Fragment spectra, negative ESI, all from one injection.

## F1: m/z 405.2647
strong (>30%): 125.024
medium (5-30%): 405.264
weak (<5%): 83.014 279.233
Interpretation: The ion is C24H37O5-. Estimated probability 1.00. CE 27.5.
Annotated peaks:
- 83.014 = C4H3O2-
- 125.024 = C6H5O3-
- 279.233 = C18H31O2-
- 405.264 = C24H37O5- (precursor)

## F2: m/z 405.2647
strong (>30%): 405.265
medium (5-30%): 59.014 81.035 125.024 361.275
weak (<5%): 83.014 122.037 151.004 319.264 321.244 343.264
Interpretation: The ion is C24H37O5-. Estimated probability 1.00. CE 27.5.
Annotated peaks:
- 59.014 = C2H3O2-
- 81.035 = C5H5O-
- 83.014 = C4H3O2-
- 125.024 = C6H5O3-
- 319.264 = C21H35O2-
- 321.244 = C20H33O3-
- 343.264 = C23H35O2-
- 361.275 = C23H37O3-
- 405.265 = C24H37O5- (precursor)

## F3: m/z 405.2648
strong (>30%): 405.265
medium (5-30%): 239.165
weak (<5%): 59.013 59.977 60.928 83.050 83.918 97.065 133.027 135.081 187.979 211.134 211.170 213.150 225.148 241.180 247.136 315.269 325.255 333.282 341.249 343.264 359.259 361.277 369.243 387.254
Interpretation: The ion is C24H37O5-. Estimated probability 1.00. CE 27.5.
Annotated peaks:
- 59.013 = C2H3O2-
- 83.050 = C5H7O-
- 97.065 = C6H9O-
- 135.081 = C9H11O-
- 211.134 = C12H19O3-
- 211.170 = C13H23O2-
- 213.150 = C12H21O3-
- 239.165 = C14H23O3-
- 241.180 = C14H25O3-
- 315.269 = C22H35O-
- 325.255 = C23H33O-
- 341.249 = C23H33O2-
- 343.264 = C23H35O2-
- 359.259 = C23H35O3-
- 369.243 = C24H33O3-
- 387.254 = C24H35O4-
- 405.265 = C24H37O5- (precursor)

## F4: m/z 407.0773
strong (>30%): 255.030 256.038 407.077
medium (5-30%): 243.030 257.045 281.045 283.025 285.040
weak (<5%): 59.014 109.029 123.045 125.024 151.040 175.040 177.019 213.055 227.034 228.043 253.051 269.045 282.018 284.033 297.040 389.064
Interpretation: C22H15O8-; most likely C22H16O8 as [M-H]-. No structure assigned. Estimated probability 1.00. CE 27.5.
Annotated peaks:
- 59.014 = C2H3O2-
- 109.029 = C6H5O2-
- 123.045 = C7H7O2-
- 125.024 = C6H5O3-
- 151.040 = C8H7O3-
- 175.040 = C10H7O3-
- 177.019 = C9H5O4-
- 227.034 = C13H7O4-
- 228.043 = C13H8O4-•
- 243.030 = C13H7O5-
- 253.051 = C15H9O4-
- 256.038 = C14H8O5-•
- 257.045 = C14H9O5-
- 269.045 = C15H9O5-
- 281.045 = C16H9O5-
- 285.040 = C15H9O6-
- 297.040 = C16H9O6-
- 407.077 = C22H15O8- (precursor)

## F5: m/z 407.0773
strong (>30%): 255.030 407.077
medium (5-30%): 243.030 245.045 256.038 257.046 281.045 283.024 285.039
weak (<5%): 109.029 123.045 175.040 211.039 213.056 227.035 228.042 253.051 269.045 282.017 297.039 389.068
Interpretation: C22H15O8-; most likely C22H16O8 as [M-H]-. No structure assigned. Likely class: Flavonoids. Estimated probability 0.99. CE 27.5.
Annotated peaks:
- 109.029 = C6H5O2-
- 123.045 = C7H7O2-
- 175.040 = C10H7O3-
- 211.039 = C13H7O3-
- 213.056 = C13H9O3-
- 227.035 = C13H7O4-
- 243.030 = C13H7O5-
- 245.045 = C13H9O5-
- 253.051 = C15H9O4-
- 256.038 = C14H8O5-•
- 257.046 = C14H9O5-
- 269.045 = C15H9O5-
- 281.045 = C16H9O5-
- 389.068 = C22H13O7-
- 407.077 = C22H15O8- (precursor)

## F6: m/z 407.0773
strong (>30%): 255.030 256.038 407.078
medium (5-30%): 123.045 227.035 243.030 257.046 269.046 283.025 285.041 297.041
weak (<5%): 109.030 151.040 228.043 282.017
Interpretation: C22H15O8-; most likely C22H16O8 as [M-H]-. No structure assigned. Likely class: Flavonoids. Estimated probability 1.00. CE 27.5.
Annotated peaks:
- 109.030 = C6H5O2-
- 123.045 = C7H7O2-
- 151.040 = C8H7O3-
- 227.035 = C13H7O4-
- 243.030 = C13H7O5-
- 256.038 = C14H8O5-•
- 257.046 = C14H9O5-
- 269.046 = C15H9O5-
- 285.041 = C15H9O6-
- 297.041 = C16H9O6-
- 407.078 = C22H15O8- (precursor)

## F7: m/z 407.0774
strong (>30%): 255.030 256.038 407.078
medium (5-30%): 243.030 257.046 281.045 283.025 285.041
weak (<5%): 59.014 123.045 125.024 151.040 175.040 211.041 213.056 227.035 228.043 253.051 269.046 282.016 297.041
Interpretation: C22H15O8-; most likely C22H16O8 as [M-H]-. No structure assigned. Likely class: Flavonoids. Estimated probability 1.00. CE 27.5.
Annotated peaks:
- 59.014 = C2H3O2-
- 123.045 = C7H7O2-
- 125.024 = C6H5O3-
- 151.040 = C8H7O3-
- 175.040 = C10H7O3-
- 211.041 = C13H7O3-
- 213.056 = C13H9O3-
- 227.035 = C13H7O4-
- 243.030 = C13H7O5-
- 253.051 = C15H9O4-
- 256.038 = C14H8O5-•
- 257.046 = C14H9O5-
- 269.046 = C15H9O5-
- 281.045 = C16H9O5-
- 285.041 = C15H9O6-
- 297.041 = C16H9O6-
- 407.078 = C22H15O8- (precursor)

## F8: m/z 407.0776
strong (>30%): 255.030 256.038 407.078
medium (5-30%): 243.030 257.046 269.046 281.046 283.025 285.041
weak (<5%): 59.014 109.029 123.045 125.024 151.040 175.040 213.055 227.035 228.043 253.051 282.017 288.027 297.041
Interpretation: C22H15O8-; most likely C22H16O8 as [M-H]-. No structure assigned. Estimated probability 1.00. CE 27.5.
Annotated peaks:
- 59.014 = C2H3O2-
- 109.029 = C6H5O2-
- 123.045 = C7H7O2-
- 125.024 = C6H5O3-
- 151.040 = C8H7O3-
- 175.040 = C10H7O3-
- 213.055 = C13H9O3-
- 227.035 = C13H7O4-
- 243.030 = C13H7O5-
- 253.051 = C15H9O4-
- 256.038 = C14H8O5-•
- 257.046 = C14H9O5-
- 269.046 = C15H9O5-
- 281.046 = C16H9O5-
- 285.041 = C15H9O6-
- 297.041 = C16H9O6-
- 407.078 = C22H15O8- (precursor)

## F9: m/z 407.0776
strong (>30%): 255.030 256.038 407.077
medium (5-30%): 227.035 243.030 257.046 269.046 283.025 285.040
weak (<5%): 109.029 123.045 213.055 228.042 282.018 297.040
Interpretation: C22H15O8-; most likely C22H16O8 as [M-H]-. No structure assigned. Estimated probability 1.00. CE 27.5.
Annotated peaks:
- 109.029 = C6H5O2-
- 123.045 = C7H7O2-
- 213.055 = C13H9O3-
- 227.035 = C13H7O4-
- 243.030 = C13H7O5-
- 256.038 = C14H8O5-•
- 257.046 = C14H9O5-
- 269.046 = C15H9O5-
- 285.040 = C15H9O6-
- 297.040 = C16H9O6-
- 407.077 = C22H15O8- (precursor)

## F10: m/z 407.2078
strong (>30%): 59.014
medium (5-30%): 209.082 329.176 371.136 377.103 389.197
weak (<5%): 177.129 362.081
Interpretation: C22H31O7-; most likely C22H32O7 as [M-H]-. No structure assigned. Estimated probability 0.84. CE 27.5.
Annotated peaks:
- 59.014 = C2H3O2-
- 177.129 = C12H17O-
- 209.082 = C11H13O4-
- 329.176 = C20H25O4-
- 389.197 = C22H29O6-
Ranked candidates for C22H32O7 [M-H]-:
- CC(=O)OC1C(O)C2C(C)C3=CC(=O)OC3(O)CC2C2(C)CCCC(C)(CO)C12: 7%
- Lasiokaurinol, C=C1C2CCC3C45COC(O)(C(O)C4C(C)(C)CCC5OC(C)=O)C3(C1O)C2O: 4%
- none of these: 89%

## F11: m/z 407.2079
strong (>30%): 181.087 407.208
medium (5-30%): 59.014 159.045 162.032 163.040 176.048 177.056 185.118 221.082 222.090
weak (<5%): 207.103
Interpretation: The ion is C22H31O7-. Estimated probability 0.96. CE 27.5.
Annotated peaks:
- 59.014 = C2H3O2-
- 159.045 = C10H7O2-
- 163.040 = C9H7O3-
- 176.048 = C10H8O3-•
- 177.056 = C10H9O3-
- 181.087 = C10H13O3-
- 185.118 = C10H17O3-
- 207.103 = C12H15O3-
- 221.082 = C12H13O4-
- 222.090 = C12H14O4-•
- 407.208 = C22H31O7- (precursor)

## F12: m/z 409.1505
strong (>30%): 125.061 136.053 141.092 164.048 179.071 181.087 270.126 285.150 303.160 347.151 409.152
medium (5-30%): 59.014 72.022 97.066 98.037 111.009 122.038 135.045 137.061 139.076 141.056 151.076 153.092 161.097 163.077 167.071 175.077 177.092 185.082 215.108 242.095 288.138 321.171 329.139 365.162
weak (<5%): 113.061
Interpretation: C20H25O9-; most likely C20H26O9 as [M-H]-. No structure assigned. Estimated probability 0.99. CE 27.5.
Annotated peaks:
- 59.014 = C2H3O2-
- 97.066 = C6H9O-
- 111.009 = C5H3O3-
- 113.061 = C6H9O2-
- 125.061 = C7H9O2-
- 135.045 = C8H7O2-
- 136.053 = C8H8O2-•
- 137.061 = C8H9O2-
- 139.076 = C8H11O2-
- 141.056 = C7H9O3-
- 141.092 = C8H13O2-
- 151.076 = C9H11O2-
- 153.092 = C9H13O2-
- 161.097 = C11H13O-
- 163.077 = C10H11O2-
- 164.048 = C9H8O3-•
- 167.071 = C9H11O3-
- 175.077 = C11H11O2-
- 177.092 = C11H13O2-
- 179.071 = C10H11O3-
- 181.087 = C10H13O3-
- 185.082 = C9H13O4-
- 215.108 = C14H15O2-
- 242.095 = C15H14O3-•
- 270.126 = C17H18O3-•
- 285.150 = C18H21O3-
- 303.160 = C18H23O4-
- 321.171 = C18H25O5-
- 329.139 = C19H21O5-
- 347.151 = C19H23O6-
- 365.162 = C19H25O7-
- 409.152 = C20H25O9- (precursor)

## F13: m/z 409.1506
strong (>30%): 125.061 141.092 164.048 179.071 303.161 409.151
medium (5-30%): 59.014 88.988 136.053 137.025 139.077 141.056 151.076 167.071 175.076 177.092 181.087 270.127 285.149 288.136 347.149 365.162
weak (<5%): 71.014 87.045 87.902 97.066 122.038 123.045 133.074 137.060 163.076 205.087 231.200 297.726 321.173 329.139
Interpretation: C20H25O9-; most likely C20H26O9 as [M-H]-. No structure assigned. Estimated probability 0.99. CE 27.5.
Annotated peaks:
- 59.014 = C2H3O2-
- 71.014 = C3H3O2-
- 87.045 = C4H7O2-
- 88.988 = C2HO4-
- 97.066 = C6H9O-
- 123.045 = C7H7O2-
- 125.061 = C7H9O2-
- 136.053 = C8H8O2-•
- 137.025 = C7H5O3-
- 137.060 = C8H9O2-
- 139.077 = C8H11O2-
- 141.056 = C7H9O3-
- 141.092 = C8H13O2-
- 151.076 = C9H11O2-
- 163.076 = C10H11O2-
- 164.048 = C9H8O3-•
- 167.071 = C9H11O3-
- 175.076 = C11H11O2-
- 177.092 = C11H13O2-
- 179.071 = C10H11O3-
- 181.087 = C10H13O3-
- 205.087 = C12H13O3-
- 270.127 = C17H18O3-•
- 285.149 = C18H21O3-
- 303.161 = C18H23O4-
- 329.139 = C19H21O5-
- 347.149 = C19H23O6-
- 409.151 = C20H25O9- (precursor)

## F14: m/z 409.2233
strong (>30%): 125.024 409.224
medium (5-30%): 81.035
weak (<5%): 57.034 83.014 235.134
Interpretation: C22H33O7-; most likely C22H34O7 as [M-H]-. No structure assigned. Estimated probability 0.98. CE 27.5.
Annotated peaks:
- 57.034 = C3H5O-
- 81.035 = C5H5O-
- 83.014 = C4H3O2-
- 125.024 = C6H5O3-
- 235.134 = C14H19O3-
- 409.224 = C22H33O7- (precursor)

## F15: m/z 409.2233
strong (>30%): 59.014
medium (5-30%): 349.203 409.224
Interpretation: C22H33O7-; most likely C22H34O7 as [M-H]-. No structure assigned. Likely class: Prenol lipids. Estimated probability 0.97. CE 27.5.
Annotated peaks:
- 59.014 = C2H3O2-
- 349.203 = C20H29O5-
- 409.224 = C22H33O7- (precursor)
Ranked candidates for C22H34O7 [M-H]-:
- Forskolin, C=CC1(C)CC(=O)C2(O)C(C)(O1)C(OC(C)=O)C(O)C1C(C)(C)CCC(O)C12C: 36%
- C=CC1(C)CC(=O)C2(O1)C(C)C(O)(OC(C)=O)C(O)C1C(C)(C)CCC(O)C12C: 5%
- Isoforskolin, C=CC1(C)CC(=O)C2(O)C(C)(O1)C(O)C(OC(C)=O)C1C(C)(C)CCC(O)C12C: 4%
- none of these: 55%

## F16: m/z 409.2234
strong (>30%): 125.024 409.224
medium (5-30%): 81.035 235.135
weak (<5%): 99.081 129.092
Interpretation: C22H33O7-; most likely C22H34O7 as [M-H]-. No structure assigned. Estimated probability 0.98. CE 27.5.
Annotated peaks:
- 81.035 = C5H5O-
- 99.081 = C6H11O-
- 125.024 = C6H5O3-
- 129.092 = C7H13O2-
- 235.135 = C14H19O3-
- 409.224 = C22H33O7- (precursor)

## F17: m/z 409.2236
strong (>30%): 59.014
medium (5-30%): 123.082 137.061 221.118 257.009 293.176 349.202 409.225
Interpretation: The ion is C22H33O7-. Likely class: Prenol lipids. Estimated probability 1.00. CE 27.5.
Annotated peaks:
- 59.014 = C2H3O2-
- 123.082 = C8H11O-
- 137.061 = C8H9O2-
- 221.118 = C13H17O3-
- 293.176 = C17H25O4-
- 349.202 = C20H29O5-
- 409.225 = C22H33O7- (precursor)

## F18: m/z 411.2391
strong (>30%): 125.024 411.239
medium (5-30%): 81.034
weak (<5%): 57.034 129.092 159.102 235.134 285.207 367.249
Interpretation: C22H35O7-; most likely C22H36O7 as [M-H]-. No structure assigned. Estimated probability 1.00. CE 27.5.
Annotated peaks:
- 57.034 = C3H5O-
- 81.034 = C5H5O-
- 125.024 = C6H5O3-
- 129.092 = C7H13O2-
- 159.102 = C8H15O3-
- 235.134 = C14H19O3-
- 285.207 = C16H29O4-
- 367.249 = C21H35O5-
- 411.239 = C22H35O7- (precursor)
Ranked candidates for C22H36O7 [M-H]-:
- O=C(CCCCCCCC(O)C(O)CCCCCCO)Cc1cc(O)cc(=O)o1 (in silico): 19%
- none of these: 81%

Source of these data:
Species named by the depositors: Taxus wallichiana var. chinensis
Acquired on: Q Exactive
Data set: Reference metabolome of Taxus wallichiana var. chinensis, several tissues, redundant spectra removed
